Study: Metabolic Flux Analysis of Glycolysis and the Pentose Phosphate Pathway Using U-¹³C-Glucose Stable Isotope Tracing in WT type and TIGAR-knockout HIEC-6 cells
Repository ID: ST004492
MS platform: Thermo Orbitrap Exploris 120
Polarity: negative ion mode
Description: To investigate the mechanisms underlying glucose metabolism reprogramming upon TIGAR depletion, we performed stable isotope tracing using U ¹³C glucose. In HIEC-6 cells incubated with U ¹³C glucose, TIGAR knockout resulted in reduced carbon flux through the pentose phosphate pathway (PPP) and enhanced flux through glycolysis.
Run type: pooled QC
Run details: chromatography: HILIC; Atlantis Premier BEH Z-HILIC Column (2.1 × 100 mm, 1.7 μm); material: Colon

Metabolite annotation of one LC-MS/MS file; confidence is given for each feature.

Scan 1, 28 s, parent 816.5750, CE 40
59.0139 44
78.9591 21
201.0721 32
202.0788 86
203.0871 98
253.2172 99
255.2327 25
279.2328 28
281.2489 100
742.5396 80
Fragment formulas: 742.5396 C41H77NO8P-, 281.2489 C18H33O2-, 253.2172 C16H29O2-. Level 3: PC 16:1_18:1 | C42H80NO8P | [M+CH3COO]-.

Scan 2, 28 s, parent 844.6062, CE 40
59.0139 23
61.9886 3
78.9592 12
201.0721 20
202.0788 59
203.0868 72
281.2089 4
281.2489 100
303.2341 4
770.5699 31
Fragments are those of a phosphatidylcholine. Mass fits PC 18:1_18:1, C44H84NO8P, as [M+CH3COO]-.

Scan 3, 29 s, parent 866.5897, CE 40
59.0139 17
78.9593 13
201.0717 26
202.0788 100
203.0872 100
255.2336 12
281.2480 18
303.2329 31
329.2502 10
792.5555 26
The ion is C46H86NNaO10P-. Another ion of the same compound would help confirm this. Estimated probability 0.91.

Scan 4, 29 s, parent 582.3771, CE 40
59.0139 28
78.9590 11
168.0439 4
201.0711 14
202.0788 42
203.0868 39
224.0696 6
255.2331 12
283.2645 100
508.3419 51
Neutral losses: C3H6O2 (methyl acetate or propionic acid) to 508.3419. Marker ions: 283.2645 fatty acyl carboxylate 18:0. Tentative: LPC 18:0 (C26H54NO7P, [M+CH3COO]-). Belongs to lysophosphatidylcholine.

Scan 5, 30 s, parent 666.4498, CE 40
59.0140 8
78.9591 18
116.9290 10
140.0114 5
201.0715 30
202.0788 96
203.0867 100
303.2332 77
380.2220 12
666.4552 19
Main product ions: 380.2220 C17H35NO6P-, 303.2332 C20H31O2-, 78.9591 O3P-, 59.0140 C2H3O2-. Level 4: C37H66NO7P | [M-H]-.

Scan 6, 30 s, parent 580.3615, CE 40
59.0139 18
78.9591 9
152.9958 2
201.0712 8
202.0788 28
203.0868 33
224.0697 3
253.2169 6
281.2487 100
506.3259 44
Fragments: 506.3259 C25H49NO7P-, 281.2487 C18H33O2-, 59.0139 C2H3O2-. The ion is C28H55NO9P-. Likely class: Glycerophospholipids. Estimated probability 0.99.

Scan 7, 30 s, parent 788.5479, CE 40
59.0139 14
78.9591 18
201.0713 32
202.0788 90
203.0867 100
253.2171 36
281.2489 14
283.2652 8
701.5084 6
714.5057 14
Fragments: 281.2489 C18H33O2-, 253.2171 C16H29O2-, 78.9591 O3P-, 59.0139 C2H3O2-. The ion is C42H79NO10P-. Likely class: Glycerophospholipids. Estimated probability 0.99.

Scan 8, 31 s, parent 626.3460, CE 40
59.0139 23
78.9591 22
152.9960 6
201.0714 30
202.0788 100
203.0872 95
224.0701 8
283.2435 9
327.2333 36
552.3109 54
Main product ions: 552.3109 C29H47NO7P-, 327.2333 C22H31O2-, 78.9591 O3P-, 59.0139 C2H3O2-. Precursor ion composition C32H53NO9P-; no structure assigned.

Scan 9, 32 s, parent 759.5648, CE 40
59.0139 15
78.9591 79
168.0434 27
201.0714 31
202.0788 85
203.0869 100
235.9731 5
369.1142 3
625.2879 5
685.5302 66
Peaks explained: 685.5302 C38H74N2O6P-, 168.0434 C4H11NO4P-, 78.9591 O3P-. [M+CH3COO]- of SM 34:2;O2, C39H77N2O6P. Estimated probability 0.92.

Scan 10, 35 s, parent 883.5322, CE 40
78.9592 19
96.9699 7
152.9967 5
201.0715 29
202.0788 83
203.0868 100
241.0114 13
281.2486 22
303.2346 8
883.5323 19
Peaks explained: 281.2486 C18H33O2-, 78.9592 O3P-. [M-H]- of PI 18:1_20:4, C47H81O13P (rule-based lipid annotation).

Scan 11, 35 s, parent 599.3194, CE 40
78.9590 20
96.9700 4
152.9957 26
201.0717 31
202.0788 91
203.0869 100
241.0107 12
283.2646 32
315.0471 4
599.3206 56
Assigned ions: 283.2646 C18H35O2-, 152.9957 C3H6O5P-, 78.9590 O3P-. Level 3: LPI 18:0 | C27H53O12P | [M-H]-.

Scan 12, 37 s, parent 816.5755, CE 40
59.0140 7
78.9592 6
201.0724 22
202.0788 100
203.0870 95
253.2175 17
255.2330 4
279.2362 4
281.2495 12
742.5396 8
Fragments: 281.2495 C18H33O2-, 253.2175 C16H29O2-. Ion C44H83NO10P-, likely [M+CH3COO]- of C42H80NO8P; structure open. Likely class: Glycerophospholipids. Estimated probability 0.95.

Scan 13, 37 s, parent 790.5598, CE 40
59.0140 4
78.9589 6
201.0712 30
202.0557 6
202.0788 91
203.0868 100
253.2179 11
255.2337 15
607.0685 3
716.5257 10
Assigned ions: 716.5257 C39H75NO8P-, 255.2337 C16H31O2-, 253.2179 C16H29O2-. [M+CH3COO]- of PC 32:1, C40H78NO8P. Estimated probability 0.94.

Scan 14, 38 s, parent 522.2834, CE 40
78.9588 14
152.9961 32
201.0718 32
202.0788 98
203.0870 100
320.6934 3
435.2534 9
Peaks explained: 152.9961 C3H6O5P-, 78.9588 O3P-. The ion is C24H45NO9P-. Likely class: Glycerophospholipids. Estimated probability 1.00.

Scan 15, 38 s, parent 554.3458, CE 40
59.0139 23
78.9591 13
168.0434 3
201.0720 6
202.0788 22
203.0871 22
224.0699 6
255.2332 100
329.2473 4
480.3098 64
Main product ions: 480.3098 C23H47NO7P-, 255.2332 C16H31O2-, 224.0699 C7H15NO5P-, 78.9591 O3P-, 59.0139 C2H3O2-. The ion is C26H53NO9P-. Likely class: Glycerophospholipids. Estimated probability 1.00.

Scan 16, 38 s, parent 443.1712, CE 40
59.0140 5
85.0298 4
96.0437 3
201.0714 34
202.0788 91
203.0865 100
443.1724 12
Level 4: C24H28O8 | [M-H]-.

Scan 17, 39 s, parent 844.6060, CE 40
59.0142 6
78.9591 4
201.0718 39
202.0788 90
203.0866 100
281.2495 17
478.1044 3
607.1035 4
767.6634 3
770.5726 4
Assigned ions: 281.2495 C18H33O2-, 59.0142 C2H3O2-. [M+CH3COO]- of PC 36:2, C44H84NO8P. Estimated probability 0.94.

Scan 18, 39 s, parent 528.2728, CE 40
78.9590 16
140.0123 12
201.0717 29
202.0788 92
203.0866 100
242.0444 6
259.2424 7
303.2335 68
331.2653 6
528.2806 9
Assigned ions: 331.2653 C22H35O2-, 303.2335 C20H31O2-, 259.2424 C19H31-, 242.0444 C6H13NO7P-, 140.0123 C2H7NO4P-, 78.9590 O3P-. Ion formula probably C26H43NO8P-. Estimated probability 0.66.
Ranked candidates for C26H44NO8P [M-H]-: 0.13 CCCCCC=CCC=CCC=CCC=CCCCC(=O)OC(COC=O)COP(=O)(O)OCCN (in silico); 0.03 CCCCCC=CCC=CCC=CCC=CCCCC(=O)OCC(COP(=O)(O)OCCN)OC=O (in silico); 0.84 other

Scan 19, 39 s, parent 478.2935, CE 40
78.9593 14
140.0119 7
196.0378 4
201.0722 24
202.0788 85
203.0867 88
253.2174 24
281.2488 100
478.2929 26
Assigned ions: 281.2488 C18H33O2-, 253.2174 C16H29O2-. LPE 18:1, C23H46NO7P, [M-H]-; lysophosphatidylethanolamine by its class-specific fragments. Double-bond position and branching are not determined.

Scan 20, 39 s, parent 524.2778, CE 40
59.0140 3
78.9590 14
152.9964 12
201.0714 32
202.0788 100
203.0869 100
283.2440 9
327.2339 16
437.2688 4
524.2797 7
Peaks explained: 327.2339 C22H31O2-, 283.2440 C21H31-, 152.9964 C3H6O5P-, 78.9590 O3P-. Level 3: LPE 22:6 | C27H44NO7P | [M-H]-. The chain is known only by its carbons and double bonds.

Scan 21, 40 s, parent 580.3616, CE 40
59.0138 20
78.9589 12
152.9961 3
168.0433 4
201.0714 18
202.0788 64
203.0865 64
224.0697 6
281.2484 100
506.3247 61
Peaks explained: 506.3247 C25H49NO7P-, 281.2484 C18H33O2-, 224.0697 C7H15NO5P-, 78.9589 O3P-, 59.0138 C2H3O2-. The ion is C28H55NO9P-. Likely class: Glycerophospholipids. Estimated probability 0.99.

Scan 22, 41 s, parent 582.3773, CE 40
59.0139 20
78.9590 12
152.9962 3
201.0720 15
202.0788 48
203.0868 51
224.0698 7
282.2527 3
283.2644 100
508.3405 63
Fragment formulas: 508.3405 C25H51NO7P-, 283.2644 C18H35O2-, 224.0698 C7H15NO5P-, 78.9590 O3P-. [M+CH3COO]- of C26H54NO7P. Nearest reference: LPC 18:0; the fit is partial. Branching and the place of the chain on the backbone are not determined. Compound class: lysophosphatidylcholine.

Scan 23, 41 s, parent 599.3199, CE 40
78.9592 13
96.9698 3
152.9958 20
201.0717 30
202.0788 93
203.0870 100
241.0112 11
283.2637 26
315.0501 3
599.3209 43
Peaks explained: 283.2637 C18H35O2-, 241.0112 C6H10O8P-, 152.9958 C3H6O5P-, 78.9592 O3P-. Lipid: LPI 18:0 (C27H53O12P, [M-H]-). Branching and the place of the chain on the backbone are not determined.

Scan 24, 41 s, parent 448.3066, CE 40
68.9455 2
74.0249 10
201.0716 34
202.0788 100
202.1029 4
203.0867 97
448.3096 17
Ion C26H42NO5-; neutral C26H43NO5, RDBE 6; structure open.

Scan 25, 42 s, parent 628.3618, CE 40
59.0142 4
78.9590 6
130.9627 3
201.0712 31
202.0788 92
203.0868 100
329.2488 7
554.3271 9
Main product ions: 554.3271 C29H49NO7P-, 329.2488 C22H33O2-, 78.9590 O3P-, 59.0142 C2H3O2-. C32H55NO9P- fits the precursor and fragments; [M-H]- of C32H56NO9P. Structure not assigned.

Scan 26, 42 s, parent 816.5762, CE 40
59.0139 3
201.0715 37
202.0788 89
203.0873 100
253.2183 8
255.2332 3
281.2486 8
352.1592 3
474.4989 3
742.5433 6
Peaks explained: 281.2486 C18H33O2-, 253.2183 C16H29O2-. [M+CH3COO]- of PC 34:2, C42H80NO8P. Estimated probability 0.96.

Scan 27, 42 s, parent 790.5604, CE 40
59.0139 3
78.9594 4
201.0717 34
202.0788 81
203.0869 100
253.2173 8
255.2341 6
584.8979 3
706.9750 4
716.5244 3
Fragments: 255.2341 C16H31O2-, 253.2173 C16H29O2-, 78.9594 O3P-. [M+CH3COO]- of PC 32:1, C40H78NO8P. Estimated probability 0.94.

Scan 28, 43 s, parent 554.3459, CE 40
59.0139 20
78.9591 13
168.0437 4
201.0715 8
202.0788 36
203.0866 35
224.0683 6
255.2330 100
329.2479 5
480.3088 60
Fragment formulas: 480.3088 C23H47NO7P-, 255.2330 C16H31O2-, 59.0139 C2H3O2-. The ion is C26H53NO9P-. Likely class: Glycerophospholipids. Estimated probability 1.00.

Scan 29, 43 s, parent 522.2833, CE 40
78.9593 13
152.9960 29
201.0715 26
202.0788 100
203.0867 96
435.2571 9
Fragments: 152.9960 C3H6O5P-, 78.9593 O3P-. The ion is C24H45NO9P-. Likely class: Glycerophospholipids. Estimated probability 1.00.

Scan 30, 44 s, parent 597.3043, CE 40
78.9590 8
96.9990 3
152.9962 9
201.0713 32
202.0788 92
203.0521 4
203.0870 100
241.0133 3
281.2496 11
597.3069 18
Main product ions: 281.2496 C18H33O2-, 152.9962 C3H6O5P-, 78.9590 O3P-. Lipid: LPI 18:1 (C27H51O12P, [M-H]-).
